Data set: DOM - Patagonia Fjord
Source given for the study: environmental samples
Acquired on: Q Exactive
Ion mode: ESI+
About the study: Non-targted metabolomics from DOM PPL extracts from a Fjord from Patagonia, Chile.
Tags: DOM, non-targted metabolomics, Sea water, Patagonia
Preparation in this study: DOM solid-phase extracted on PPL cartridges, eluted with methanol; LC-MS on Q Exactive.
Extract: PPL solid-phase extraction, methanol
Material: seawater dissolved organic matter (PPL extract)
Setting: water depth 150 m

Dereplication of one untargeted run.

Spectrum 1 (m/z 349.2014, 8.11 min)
349.200	596 C20H29O5+ (precursor),
331.191	169 C20H27O4+ (H2O lost),
313.180	96 C20H25O3+ (2 H2O lost),
203.143	117 C14H19O+,
183.102	999 C10H15O3+,
167.107	105 C10H15O2+,
165.091	406,
149.096	104,
147.080	97 C10H11O+,
145.101	129,
137.096	108 C9H13O+,
135.080	85,
125.060	139,
123.080	140,
121.065	71,
119.086	90 C9H11+,
109.065	113 C7H9O+,
107.086	73 C8H11+,
99.044	147 C5H7O2+,
95.086	78 C7H11+,
93.070	96 C7H9+,
85.065	75 C5H9O+
Assignment: Ion formula C20H29O5+; adduct and structure open. (p = 0.99)

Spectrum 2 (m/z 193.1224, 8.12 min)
193.122	766 C12H17O2+ (precursor),
175.112	233 C12H15O+ (H2O lost),
161.096	859 C11H13O+ (CH4O lost),
161.060	135,
151.112	178 C10H15O+ (C2H2O lost),
151.076	85 C9H11O2+ (C3H6 lost),
147.117	128 C11H15+ (CH2O2 lost),
146.073	82,
135.080	964,
133.101	999,
133.065	82 C9H9O+ (C3H8O lost),
123.080	89,
121.065	70,
119.086	183 C9H11+ (C3H6O2 lost),
109.101	123 C8H13+ (C4H4O2 lost),
109.065	175 C7H9O+ (C5H8O lost),
107.086	161 C8H11+ (C4H6O2 lost),
105.070	341 C8H9+ (C4H8O2 lost),
99.044	124 C5H7O2+ (C7H10 lost),
95.086	70 C7H11+ (C5H6O2 lost),
93.070	293 C7H9+,
91.054	107 C7H7+
Assignment: Ion formula C12H17O2+; adduct and structure open. (p = 1.00)

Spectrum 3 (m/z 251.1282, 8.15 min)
251.128	827 C14H19O4+ (precursor),
233.117	294 C14H17O3+ (H2O lost),
219.102	559 C13H15O3+ (CH4O lost),
201.091	679 C13H13O2+ (CH6O2 lost),
191.107	542 C12H15O2+ (C2H4O2 lost),
177.091	312 C11H13O2+ (C3H6O2 lost),
175.112	353 C12H15O+ (C2H4O3 lost),
175.076	383 C11H11O2+ (C3H8O2 lost),
173.096	999 C12H13O+ (C2H6O3 lost),
159.081	580 C11H11O+ (C3H8O3 lost),
149.096	364,
147.081	309 C10H11O+,
145.101	656,
135.080	467,
131.086	497 C10H11+,
121.065	499,
113.060	363 C6H9O2+,
109.065	306 C7H9O+,
105.070	286 C8H9+,
99.044	445 C5H7O2+,
93.070	298 C7H9+,
85.029	278 C4H5O2+
Assignment: Ion formula C14H19O4+; adduct and structure open. (p = 0.99).
Candidates, with the chance of each: 0.26 CC=CC1OC2C(C=CC)OC(=O)C2C(OC)C1O as [M+H-H2O]+; 0.08 COC(=O)C=C(C)C=CC1(O)CCC(=O)C=C1C as [M+H]+; 0.03 COC(=O)C=C1CCC2(C)C(=O)CCCC23OC13 as [M+H]+; 0.03 COC(=O)C=CC1(C)OC1C=CC(C)=CC(C)=O as [M+H]+ (in silico); 0.60 other

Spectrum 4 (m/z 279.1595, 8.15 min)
279.158	999 C16H23O4+ (precursor),
261.149	340 C16H21O3+ (H2O lost),
247.133	901 C15H19O3+ (CH4O lost),
229.123	943 C15H17O2+ (CH6O2 lost),
219.138	214 C14H19O2+ (C2H4O2 lost),
203.143	330 C14H19O+ (C2H4O3 lost),
201.127	759 C14H17O+ (C2H6O3 lost),
187.112	270 C13H15O+ (C3H8O3 lost),
185.133	380 C14H17+ (C2H6O4 lost),
183.117	302 C14H15+ (C2H8O4 lost),
177.127	452 C12H17O+,
173.096	241 C12H13O+,
161.096	226 C11H13O+,
159.117	474 C12H15+,
151.076	227 C9H11O2+,
145.101	917,
135.080	172,
123.081	192,
121.065	193,
109.065	239 C7H9O+,
107.086	171 C8H11+,
99.044	186 C5H7O2+
Assignment: Ion formula C16H23O4+; adduct and structure open. (p = 1.00)

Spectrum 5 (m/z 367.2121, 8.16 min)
367.210	999 C20H31O6+ (precursor),
349.201	246 C20H29O5+ (H2O lost),
331.190	205 C20H27O4+ (2 H2O lost),
223.133	311 C13H19O3+,
205.122	440 C13H17O2+,
184.105	170,
183.102	351 C10H15O3+,
167.107	182 C10H15O2+,
165.091	205,
149.096	180,
145.101	151,
135.080	179,
125.096	184 C8H13O+,
123.080	241,
119.086	155 C9H11+,
111.080	180 C7H11O+,
109.065	282 C7H9O+,
107.086	180 C8H11+,
99.044	417 C5H7O2+,
95.086	156 C7H11+,
93.070	177 C7H9+,
85.065	155 C5H9O+
Assignment: Ion formula C20H31O6+; adduct and structure open. (p = 0.97)
